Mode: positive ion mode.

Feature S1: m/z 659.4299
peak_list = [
    (67.0542, 16, "C5H7+"),
    (91.0544, 11),
    (105.0701, 11, "C8H9+"),
    (107.0856, 9, "C8H11+"),
    (109.1015, 100, "C8H13+"),
    (119.0854, 18, "C9H11+"),
    (121.1017, 10, "C9H13+"),
    (133.1014, 10, "C10H13+"),
    (135.0808, 11, "C9H11O+"),
    (143.0854, 12, "C11H11+"),
    (145.1014, 10, "C11H13+"),
    (149.0965, 9, "C10H13O+"),
    (157.1011, 16, "C12H13+"),
    (169.1017, 9, "C13H13+"),
    (171.1171, 10, "C13H15+"),
    (185.1326, 12, "C14H17+"),
    (195.1166, 10, "C15H15+"),
    (197.1325, 9, "C15H17+"),
    (209.1327, 12, "C16H17+"),
    (213.1276, 11, "C15H17O+"),
    (221.1326, 9, "C17H17+"),
    (251.1794, 17, "C19H23+")
]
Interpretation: C42H58O6, seen as [M+H]+. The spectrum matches Fucoxanthin, CC(=O)OC1CC(C)(C)C(=C=CC(C)=CC=CC(C)=CC=CC=C(C)C=CC=C(C)C(=O)CC23OC2(C)CC(O)CC3(C)C)C(C)(O)C1 (MSI level 2). Eluted at 19.5 min.

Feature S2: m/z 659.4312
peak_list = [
    (67.0543, 17, "C5H7+"),
    (81.0699, 9, "C6H9+"),
    (91.0545, 12),
    (105.0703, 17, "C8H9+"),
    (107.0857, 12, "C8H11+"),
    (109.1015, 100, "C8H13+"),
    (119.0858, 20, "C9H11+"),
    (121.1016, 10, "C9H13+"),
    (133.1015, 10, "C10H13+"),
    (135.0806, 13, "C9H11O+"),
    (143.0857, 13, "C11H11+"),
    (145.1016, 11, "C11H13+"),
    (157.1015, 14, "C12H13+"),
    (169.1012, 10, "C13H13+"),
    (171.1171, 13, "C13H15+"),
    (183.1170, 10, "C14H15+"),
    (185.1327, 10, "C14H17+"),
    (195.1171, 12, "C15H15+"),
    (197.1326, 9, "C15H17+"),
    (207.1172, 9, "C16H15+"),
    (209.1325, 15, "C16H17+"),
    (251.1799, 18, "C19H23+")
]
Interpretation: Level 2: Fucoxanthin | C42H58O6 | [M+H]+ | CC(=O)OC1CC(C)(C)C(=C=CC(C)=CC=CC(C)=CC=CC=C(C)C=CC=C(C)C(=O)CC23OC2(C)CC(O)CC3(C)C)C(C)(O)C1. Eluted at 19.5 min.

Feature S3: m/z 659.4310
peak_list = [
    (67.0542, 15, "C5H7+"),
    (91.0544, 12),
    (105.0700, 15, "C8H9+"),
    (107.0858, 9, "C8H11+"),
    (109.1014, 100, "C8H13+"),
    (110.1047, 9),
    (119.0856, 20, "C9H11+"),
    (121.1016, 9, "C9H13+"),
    (131.0856, 8, "C10H11+"),
    (135.0807, 14, "C9H11O+"),
    (143.0858, 10, "C11H11+"),
    (145.1015, 10, "C11H13+"),
    (147.0808, 10, "C10H11O+"),
    (149.0960, 11, "C10H13O+"),
    (157.1011, 14, "C12H13+"),
    (171.1170, 9, "C13H15+"),
    (173.1330, 8, "C13H17+"),
    (195.1168, 10, "C15H15+"),
    (197.1324, 8, "C15H17+"),
    (199.1481, 11, "C15H19+"),
    (209.1329, 9, "C16H17+"),
    (213.1276, 12, "C15H17O+")
]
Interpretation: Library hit: Fucoxanthin; C42H58O6; [M+H]+; CC(=O)OC1CC(C)(C)C(=C=CC(C)=CC=CC(C)=CC=CC=C(C)C=CC=C(C)C(=O)CC23OC2(C)CC(O)CC3(C)C)C(C)(O)C1. Eluted at 19.0 min.

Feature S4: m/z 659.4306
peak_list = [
    (67.0542, 14, "C5H7+"),
    (81.0699, 10, "C6H9+"),
    (91.0545, 11),
    (93.0701, 9, "C7H9+"),
    (105.0700, 17, "C8H9+"),
    (107.0857, 10, "C8H11+"),
    (109.1014, 100, "C8H13+"),
    (119.0857, 20, "C9H11+"),
    (121.1013, 13, "C9H13+"),
    (133.1013, 10, "C10H13+"),
    (135.0806, 12, "C9H11O+"),
    (143.0857, 10, "C11H11+"),
    (145.1014, 11, "C11H13+"),
    (149.0961, 10, "C10H13O+"),
    (157.1015, 14, "C12H13+"),
    (171.1170, 11, "C13H15+"),
    (183.1171, 11, "C14H15+"),
    (195.1172, 10, "C15H15+"),
    (197.1325, 9, "C15H17+"),
    (209.1326, 11, "C16H17+"),
    (213.1275, 10, "C15H17O+"),
    (251.1797, 15, "C19H23+")
]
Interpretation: Level 2: Fucoxanthin | C42H58O6 | [M+H]+ | CC(C=CC=C(C)C=C=C1C(C)(C)CC(OC(C)=O)CC1(C)O)=CC=CC=C(C)C=CC=C(C)C(=O)CC12OC1(C)CC(O)CC2(C)C. Eluted at 19.6 min.

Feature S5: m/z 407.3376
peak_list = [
    (71.0853, 13, "C5H11+"),
    (85.1012, 18, "C6H13+"),
    (89.0597, 100),
    (99.1168, 5, "C7H15+"),
    (113.1329, 9, "C8H17+"),
    (133.0862, 40),
    (151.0974, 7, "C6H15O4+"),
    (177.1125, 11),
    (239.1496, 7, "C10H23O6+")
]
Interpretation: Laureth-5, C22H46O6, [M+H]+, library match (level 2). SMILES CCCCCCCCCCCCOCCOCCOCCOCCOCCO Branching and double-bond position are not determined by this spectrum. Eluted at 20.0 min.

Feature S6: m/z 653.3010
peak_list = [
    (83.0491, 21, "C5H7O+"),
    (91.0542, 4, "C7H7+"),
    (105.0705, 4),
    (147.1175, 10),
    (187.0161, 9, "C6H4FN2O4+"),
    (211.0517, 5),
    (323.1988, 35),
    (324.2032, 7),
    (523.1637, 7, "C26H24FN4O7+"),
    (579.2276, 36, "C30H32FN4O7+"),
    (580.2307, 12),
    (581.2432, 6, "C30H34FN4O7+"),
    (635.2897, 100, "C34H40FN4O7+"),
    (636.2931, 38),
    (637.2935, 6),
    (653.2999, 7, "C34H42FN4O8+ precursor")
]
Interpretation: Formula only (level 4): C34H41FN4O8, [M+H]+. Eluted at 17.3 min.

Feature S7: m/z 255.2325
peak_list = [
    (67.0543, 23, "C5H7+"),
    (69.0700, 76, "C5H9+"),
    (71.0857, 52, "C5H11+"),
    (79.0542, 28, "C6H7+"),
    (81.0699, 54, "C6H9+"),
    (83.0857, 100, "C6H11+"),
    (85.1013, 30, "C6H13+"),
    (93.0701, 46, "C7H9+"),
    (95.0859, 58, "C7H11+"),
    (97.0650, 43, "C6H9O+"),
    (97.1014, 84, "C7H13+"),
    (107.0859, 54, "C8H11+"),
    (109.1015, 38, "C8H13+"),
    (111.0809, 30, "C7H11O+"),
    (121.1017, 60, "C9H13+"),
    (123.1170, 24, "C9H15+"),
    (125.0965, 23, "C8H13O+"),
    (135.1171, 82, "C10H15+"),
    (139.1124, 33, "C9H15O+"),
    (149.1331, 56),
    (163.1481, 38),
    (219.2114, 56, "C16H27+")
]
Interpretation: The ion is C16H31O2+. Likely class: Fatty Acyls. (p = 1.00). Eluted at 18.3 min.

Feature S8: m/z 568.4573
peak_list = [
    (67.0541, 2),
    (71.0854, 4),
    (81.0701, 18, "C6H9+"),
    (84.0805, 11, "C5H10N+"),
    (95.0855, 4),
    (102.0916, 26, "C5H12NO+"),
    (123.1171, 23, "C9H15+"),
    (124.1201, 3),
    (226.9521, 3),
    (241.1436, 3),
    (311.2945, 19, "C20H39O2+"),
    (312.2977, 4),
    (328.3214, 5, "C20H42NO2+"),
    (340.3223, 5, "C21H42NO2+"),
    (368.3526, 100, "C23H46NO2+"),
    (369.3558, 27),
    (370.3603, 2),
    (394.3681, 5, "C25H48NO2+"),
    (568.4573, 82, "C33H62NO6+ precursor")
]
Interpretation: Likely formula C33H61NO6 ([M+H]+, ion C33H62NO6+). (p = 0.95). Eluted at 18.6 min.
Structure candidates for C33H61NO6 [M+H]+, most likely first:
- 22% CCCCCCCCCCCCCCCCCC(=O)OCCN1C(C)(C)CC(OC(=O)CCC(=O)O)CC1(C)C (in silico)
- 78% other

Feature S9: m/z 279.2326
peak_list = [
    (65.0387, 5, "C5H5+"),
    (67.0543, 74, "C5H7+"),
    (69.0698, 7, "C5H9+"),
    (79.0544, 21, "C6H7+"),
    (81.0701, 100, "C6H9+"),
    (82.0736, 8),
    (83.0856, 6, "C6H11+"),
    (91.0545, 5, "C7H7+"),
    (93.0703, 10, "C7H9+"),
    (95.0858, 87, "C7H11+"),
    (96.0893, 7),
    (107.0861, 7, "C8H11+"),
    (109.1015, 68, "C8H13+"),
    (110.1051, 6),
    (121.1015, 8, "C9H13+"),
    (123.1172, 46, "C9H15+"),
    (135.1172, 6, "C10H15+"),
    (137.1332, 16, "C10H17+"),
    (147.1172, 5, "C11H15+"),
    (173.1328, 6),
    (223.1701, 5, "C14H23O2+"),
    (279.2328, 25, "C18H31O2+ precursor")
]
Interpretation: The ion is C18H31O2+. (p = 1.00). Eluted at 17.8 min.

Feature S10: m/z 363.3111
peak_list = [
    (71.0857, 20, "C5H11+"),
    (85.1012, 19, "C6H13+"),
    (89.0598, 100),
    (90.9766, 11),
    (99.1171, 9, "C7H15+"),
    (107.0712, 4, "C4H11O3+"),
    (133.0863, 50),
    (151.0970, 5, "C6H15O4+"),
    (158.9646, 10),
    (177.1126, 9),
    (195.1238, 16, "C8H19O5+")
]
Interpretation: The ion is C20H43O5+. (p = 1.00). Eluted at 20.2 min.

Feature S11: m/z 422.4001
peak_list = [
    (84.0812, 6, "C5H10N+"),
    (102.0917, 14, "C5H12NO+"),
    (283.2641, 11, "C18H35O2+"),
    (284.2659, 4),
    (340.3217, 100, "C21H42NO2+"),
    (341.3249, 21),
    (422.4001, 4, "C27H52NO2+ precursor")
]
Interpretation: The ion is C27H52NO2+. (p = 0.96). Eluted at 18.2 min.

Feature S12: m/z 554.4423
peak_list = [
    (67.0540, 4),
    (81.0701, 12, "C6H9+"),
    (84.0811, 9, "C5H10N+"),
    (95.0859, 4),
    (102.0917, 19, "C5H12NO+"),
    (115.0393, 6, "C5H7O3+"),
    (123.1173, 17, "C9H15+"),
    (128.1070, 2),
    (283.2640, 20, "C18H35O2+"),
    (284.2669, 3),
    (300.2895, 3),
    (340.3218, 100, "C21H42NO2+"),
    (341.3254, 23),
    (342.3292, 3),
    (366.3369, 5, "C23H44NO2+"),
    (554.4420, 59, "C32H60NO6+ precursor")
]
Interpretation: The ion is C32H60NO6+. (p = 0.96). Eluted at 18.2 min.

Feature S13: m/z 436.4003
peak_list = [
    (71.0855, 9, "C5H11+"),
    (85.1008, 13, "C6H13+"),
    (89.0598, 88),
    (99.1171, 8, "C7H15+"),
    (107.0704, 9, "C4H11O3+"),
    (113.1325, 6, "C8H17+"),
    (133.0860, 59),
    (134.0892, 3),
    (151.0968, 8, "C6H15O4+"),
    (169.1945, 6, "C12H25+"),
    (177.1125, 22),
    (195.1231, 100, "C8H19O5+"),
    (196.1264, 8),
    (213.2224, 7, "C14H29O+"),
    (257.2480, 13),
    (363.3110, 97, "C20H43O5+"),
    (364.3144, 23),
    (365.3184, 4)
]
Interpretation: Likely formula C24H50O5 ([M+NH4]+, ion C24H54NO5+). (p = 0.98). Eluted at 20.1 min.

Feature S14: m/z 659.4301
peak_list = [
    (67.0541, 12, "C5H7+"),
    (91.0546, 10),
    (105.0701, 13, "C8H9+"),
    (109.1014, 100, "C8H13+"),
    (119.0857, 15, "C9H11+"),
    (133.1015, 10, "C10H13+"),
    (135.0807, 15, "C9H11O+"),
    (143.0855, 9, "C11H11+"),
    (145.1013, 9, "C11H13+"),
    (147.0805, 10, "C10H11O+"),
    (149.0963, 11, "C10H13O+"),
    (157.1013, 12, "C12H13+"),
    (159.0810, 9, "C11H11O+"),
    (169.1017, 8, "C13H13+"),
    (171.1172, 11, "C13H15+"),
    (173.1328, 9, "C13H17+"),
    (183.1168, 9, "C14H15+"),
    (195.1171, 10, "C15H15+"),
    (197.1325, 9, "C15H17+"),
    (199.1484, 11, "C15H19+"),
    (209.1328, 9, "C16H17+"),
    (213.1276, 11, "C15H17O+")
]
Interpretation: Neutral formula C42H58O6 ([M+H]+); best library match Fucoxanthin, SMILES C(C=CC(C)=CC=CC=C(C)C=CC=C(C)C=C=C1C(C)(C)CC(OC(C)=O)CC1(C)O)=C(C)C(=O)CC12OC1(C)CC(O)CC2(C)C. Eluted at 19.7 min.

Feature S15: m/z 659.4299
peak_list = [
    (67.0543, 12, "C5H7+"),
    (91.0543, 11),
    (105.0701, 15, "C8H9+"),
    (107.0857, 10, "C8H11+"),
    (109.1014, 100, "C8H13+"),
    (119.0858, 20, "C9H11+"),
    (133.1015, 11, "C10H13+"),
    (135.0809, 14, "C9H11O+"),
    (143.0856, 11, "C11H11+"),
    (145.1015, 10, "C11H13+"),
    (147.0808, 12, "C10H11O+"),
    (149.0965, 13, "C10H13O+"),
    (157.1015, 14, "C12H13+"),
    (159.0808, 9, "C11H11O+"),
    (169.1016, 10, "C13H13+"),
    (171.1172, 11, "C13H15+"),
    (173.1329, 9, "C13H17+"),
    (195.1170, 11, "C15H15+"),
    (197.1327, 11, "C15H17+"),
    (199.1487, 12, "C15H19+"),
    (209.1328, 10, "C16H17+"),
    (213.1279, 13, "C15H17O+")
]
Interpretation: Fucoxanthin, C42H58O6, [M+H]+, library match (level 2). SMILES CC(=O)OC1CC(C)(C)C(=C=CC(C)=CC=CC(C)=CC=CC=C(C)C=CC=C(C)C(=O)CC23OC2(C)CC(O)CC3(C)C)C(C)(O)C1. Eluted at 19.0 min.

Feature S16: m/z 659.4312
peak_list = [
    (67.0543, 11, "C5H7+"),
    (91.0545, 10),
    (105.0703, 12, "C8H9+"),
    (107.0860, 9, "C8H11+"),
    (109.1015, 100, "C8H13+"),
    (110.1051, 9),
    (119.0859, 16, "C9H11+"),
    (133.1017, 8, "C10H13+"),
    (135.0809, 12, "C9H11O+"),
    (143.0858, 9, "C11H11+"),
    (145.1016, 9, "C11H13+"),
    (147.0808, 12, "C10H11O+"),
    (149.0966, 10, "C10H13O+"),
    (157.1015, 11, "C12H13+"),
    (159.0809, 8, "C11H11O+"),
    (171.1172, 9, "C13H15+"),
    (173.1329, 8, "C13H17+"),
    (195.1171, 8, "C15H15+"),
    (197.1328, 9, "C15H17+"),
    (199.1488, 11, "C15H19+"),
    (209.1327, 9, "C16H17+"),
    (213.1281, 11, "C15H17O+")
]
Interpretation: [M+H]+ of Fucoxanthin (C42H58O6); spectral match. CC(=O)OC1CC(C)(C)C(=C=CC(C)=CC=CC(C)=CC=CC=C(C)C=CC=C(C)C(=O)CC23OC2(C)CC(O)CC3(C)C)C(C)(O)C1. Eluted at 19.0 min.

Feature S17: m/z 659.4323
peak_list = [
    (67.0543, 13, "C5H7+"),
    (91.0544, 13, "C7H7+"),
    (105.0700, 14, "C8H9+"),
    (107.0856, 11, "C8H11+"),
    (109.1013, 100, "C8H13+"),
    (119.0856, 22, "C9H11+"),
    (121.1012, 10, "C9H13+"),
    (133.1012, 11, "C10H13+"),
    (135.0804, 13, "C9H11O+"),
    (143.0855, 12, "C11H11+"),
    (145.1013, 11, "C11H13+"),
    (147.0804, 10, "C10H11O+"),
    (149.0964, 17, "C10H13O+"),
    (157.1013, 16, "C12H13+"),
    (159.0808, 10, "C11H11O+"),
    (169.1011, 10, "C13H13+"),
    (171.1168, 10, "C13H15+"),
    (195.1167, 11, "C15H15+"),
    (197.1325, 10, "C15H17+"),
    (199.1481, 11, "C15H19+"),
    (213.1277, 11, "C15H17O+"),
    (215.1431, 10, "C15H19O+")
]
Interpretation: [M+H]+, C42H58O6, CC(=O)OC1CC(C)(C)C(=C=CC(C)=CC=CC(C)=CC=CC=C(C)C=CC=C(C)C(=O)CC23OC2(C)CC(O)CC3(C)C)C(C)(O)C1, Fucoxanthin [level 2]. Eluted at 19.8 min.

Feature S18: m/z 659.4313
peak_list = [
    (67.0543, 13, "C5H7+"),
    (91.0544, 12),
    (105.0702, 14, "C8H9+"),
    (107.0859, 10, "C8H11+"),
    (109.1015, 100, "C8H13+"),
    (119.0859, 19, "C9H11+"),
    (133.1017, 10, "C10H13+"),
    (135.0809, 13, "C9H11O+"),
    (143.0859, 11, "C11H11+"),
    (145.1015, 10, "C11H13+"),
    (147.0811, 12, "C10H11O+"),
    (149.0968, 13, "C10H13O+"),
    (157.1017, 14, "C12H13+"),
    (159.0811, 9, "C11H11O+"),
    (169.1015, 10, "C13H13+"),
    (171.1172, 10, "C13H15+"),
    (195.1172, 11, "C15H15+"),
    (197.1329, 10, "C15H17+"),
    (199.1487, 12, "C15H19+"),
    (209.1328, 10, "C16H17+"),
    (213.1281, 13, "C15H17O+"),
    (263.1802, 9, "C20H23+")
]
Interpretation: Level 2: Fucoxanthin | C42H58O6 | [M+H]+ | CC(=O)OC1CC(C)(C)C(=C=CC(C)=CC=CC(C)=CC=CC=C(C)C=CC=C(C)C(=O)CC23OC2(C)CC(O)CC3(C)C)C(C)(O)C1 A positional isomer or stereoisomer could give the same spectrum. Eluted at 19.0 min.

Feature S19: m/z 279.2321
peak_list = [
    (67.0541, 79, "C5H7+"),
    (69.0699, 6, "C5H9+"),
    (79.0542, 19, "C6H7+"),
    (81.0698, 100, "C6H9+"),
    (82.0734, 8),
    (83.0853, 8, "C6H11+"),
    (91.0539, 7, "C7H7+"),
    (93.0699, 7, "C7H9+"),
    (95.0856, 92, "C7H11+"),
    (107.0859, 8, "C8H11+"),
    (109.1013, 79, "C8H13+"),
    (110.1044, 7),
    (119.0854, 5, "C9H11+"),
    (121.1013, 10, "C9H13+"),
    (123.1170, 44, "C9H15+"),
    (135.1174, 6, "C10H15+"),
    (137.1330, 17, "C10H17+"),
    (151.1487, 6, "C11H19+"),
    (173.1336, 6),
    (223.1688, 6, "C14H23O2+"),
    (261.2215, 8, "C18H29O+"),
    (279.2318, 31, "C18H31O2+ precursor")
]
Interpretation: The ion is C18H31O2+. (p = 1.00). Eluted at 17.8 min.

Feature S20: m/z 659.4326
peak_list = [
    (67.0543, 13, "C5H7+"),
    (91.0544, 12),
    (105.0701, 14, "C8H9+"),
    (107.0859, 10, "C8H11+"),
    (109.1015, 100, "C8H13+"),
    (119.0858, 21, "C9H11+"),
    (133.1017, 10, "C10H13+"),
    (135.0809, 14, "C9H11O+"),
    (143.0859, 12, "C11H11+"),
    (145.1016, 12, "C11H13+"),
    (147.0809, 13, "C10H11O+"),
    (149.0966, 14, "C10H13O+"),
    (157.1016, 15, "C12H13+"),
    (159.0809, 10, "C11H11O+"),
    (169.1017, 10, "C13H13+"),
    (171.1174, 12, "C13H15+"),
    (195.1172, 12, "C15H15+"),
    (197.1329, 11, "C15H17+"),
    (199.1488, 13, "C15H19+"),
    (207.1172, 10, "C16H15+"),
    (209.1329, 11, "C16H17+"),
    (213.1281, 13, "C15H17O+")
]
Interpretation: Neutral formula C42H58O6 ([M+H]+); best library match Fucoxanthin, SMILES C(C)(C=CC=C(C)C(=O)CC12OC1(C)CC(O)CC2(C)C)=CC=CC=C(C)C=CC=C(C)C=C=C1C(C)(C)CC(OC(C)=O)CC1(C)O. Eluted at 19.0 min.

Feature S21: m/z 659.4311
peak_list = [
    (67.0543, 11, "C5H7+"),
    (91.0543, 10),
    (105.0701, 13, "C8H9+"),
    (107.0858, 9, "C8H11+"),
    (109.1014, 100, "C8H13+"),
    (110.1049, 9),
    (119.0857, 18, "C9H11+"),
    (133.1016, 10, "C10H13+"),
    (135.0806, 13, "C9H11O+"),
    (143.0856, 9, "C11H11+"),
    (145.1016, 10, "C11H13+"),
    (147.0807, 12, "C10H11O+"),
    (149.0966, 15, "C10H13O+"),
    (157.1016, 13, "C12H13+"),
    (161.0965, 10, "C11H13O+"),
    (169.1015, 11, "C13H13+"),
    (171.1174, 11, "C13H15+"),
    (183.1169, 9, "C14H15+"),
    (197.1327, 10, "C15H17+"),
    (199.1485, 12, "C15H19+"),
    (209.1328, 9, "C16H17+"),
    (213.1276, 13, "C15H17O+")
]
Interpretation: Neutral formula C42H58O6 ([M+H]+); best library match Fucoxanthin, SMILES CC(=O)OC1CC(C)(C)C(=C=CC(C)=CC=CC(C)=CC=CC=C(C)C=CC=C(C)C(=O)CC23OC2(C)CC(O)CC3(C)C)C(C)(O)C1. Eluted at 19.7 min.

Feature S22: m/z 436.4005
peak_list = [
    (71.0855, 12, "C5H11+"),
    (85.1014, 10, "C6H13+"),
    (89.0598, 83),
    (90.0633, 4),
    (97.1018, 2),
    (99.1170, 8, "C7H15+"),
    (107.0708, 8, "C4H11O3+"),
    (111.1170, 3),
    (113.1328, 5, "C8H17+"),
    (133.0862, 58),
    (134.0903, 3),
    (151.0970, 6, "C6H15O4+"),
    (169.1958, 8, "C12H25+"),
    (177.1125, 24),
    (195.1231, 100, "C8H19O5+"),
    (196.1268, 10),
    (213.2213, 5, "C14H29O+"),
    (257.2479, 11),
    (319.2849, 3),
    (363.3112, 95, "C20H43O5+"),
    (364.3150, 21),
    (365.3149, 3)
]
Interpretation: Likely formula C24H50O5 ([M+NH4]+, ion C24H54NO5+). (p = 0.98). Eluted at 20.2 min.

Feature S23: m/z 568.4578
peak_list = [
    (67.0545, 2),
    (71.0859, 2),
    (79.0544, 2),
    (81.0700, 17, "C6H9+"),
    (84.0809, 10, "C5H10N+"),
    (95.0857, 4),
    (102.0916, 24, "C5H12NO+"),
    (123.1172, 19, "C9H15+"),
    (311.2946, 18, "C20H39O2+"),
    (312.2988, 4),
    (328.3206, 4, "C20H42NO2+"),
    (368.3527, 100, "C23H46NO2+"),
    (369.3560, 23),
    (370.3590, 3),
    (394.3687, 3),
    (568.4575, 65, "C33H62NO6+ precursor")
]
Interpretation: Likely formula C33H61NO6 ([M+H]+, ion C33H62NO6+). Likely class: Fatty Acyls. (p = 0.95). Eluted at 18.7 min.
Structure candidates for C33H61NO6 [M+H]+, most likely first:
- 22% CCCCCCCCCCCCCCCCCC(=O)OCCN1C(C)(C)CC(OC(=O)CCC(=O)O)CC1(C)C (in silico)
- 78% other

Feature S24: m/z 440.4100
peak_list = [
    (62.0600, 2),
    (67.0543, 2),
    (71.0855, 2),
    (81.0700, 4, "C6H9+"),
    (83.0855, 2),
    (84.0809, 5, "C5H10N+"),
    (85.0648, 7, "C5H9O+"),
    (95.0858, 2),
    (102.0914, 11, "C5H12NO+"),
    (123.1167, 2),
    (283.2632, 21, "C18H35O2+"),
    (284.2668, 4),
    (300.2899, 17, "C18H38NO2+"),
    (301.2933, 3),
    (340.3213, 72, "C21H42NO2+"),
    (341.3245, 17),
    (342.3277, 2),
    (384.3472, 2),
    (440.4099, 100, "C27H54NO3+ precursor")
]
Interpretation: Likely formula C27H53NO3 ([M+H]+, ion C27H54NO3+). (p = 0.95). Eluted at 17.3 min.
Structure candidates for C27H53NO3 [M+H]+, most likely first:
- 20% CCCCCCCCCCCCCCCC(=O)OCCN1C(C)(C)CC(O)CC1(C)C (in silico)
- 80% other

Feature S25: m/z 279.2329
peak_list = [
    (65.0387, 6, "C5H5+"),
    (67.0543, 84, "C5H7+"),
    (69.0701, 7, "C5H9+"),
    (77.0386, 5, "C6H5+"),
    (79.0544, 25, "C6H7+"),
    (81.0700, 100, "C6H9+"),
    (82.0731, 7),
    (83.0858, 6, "C6H11+"),
    (91.0544, 7, "C7H7+"),
    (93.0702, 10, "C7H9+"),
    (95.0858, 79, "C7H11+"),
    (96.0893, 6),
    (107.0857, 6, "C8H11+"),
    (109.1016, 58, "C8H13+"),
    (110.1048, 7),
    (121.1016, 7, "C9H13+"),
    (123.1172, 40, "C9H15+"),
    (135.1173, 5, "C10H15+"),
    (137.1329, 14, "C10H17+"),
    (161.1331, 5, "C12H17+"),
    (243.2122, 5, "C18H27+"),
    (279.2330, 21, "C18H31O2+ precursor")
]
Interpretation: The ion is C18H31O2+. Likely class: Fatty Acyls. (p = 1.00). Eluted at 17.9 min.

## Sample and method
Source: Pseudo-nitzschia multistriata
Acquired on: Bruker Daltonics maXis series
Study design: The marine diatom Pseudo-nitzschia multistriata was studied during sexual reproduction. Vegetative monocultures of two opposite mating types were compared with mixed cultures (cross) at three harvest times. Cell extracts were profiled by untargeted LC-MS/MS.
Medium: artificial sea water
Material: cell pellet endo-metabolites
Data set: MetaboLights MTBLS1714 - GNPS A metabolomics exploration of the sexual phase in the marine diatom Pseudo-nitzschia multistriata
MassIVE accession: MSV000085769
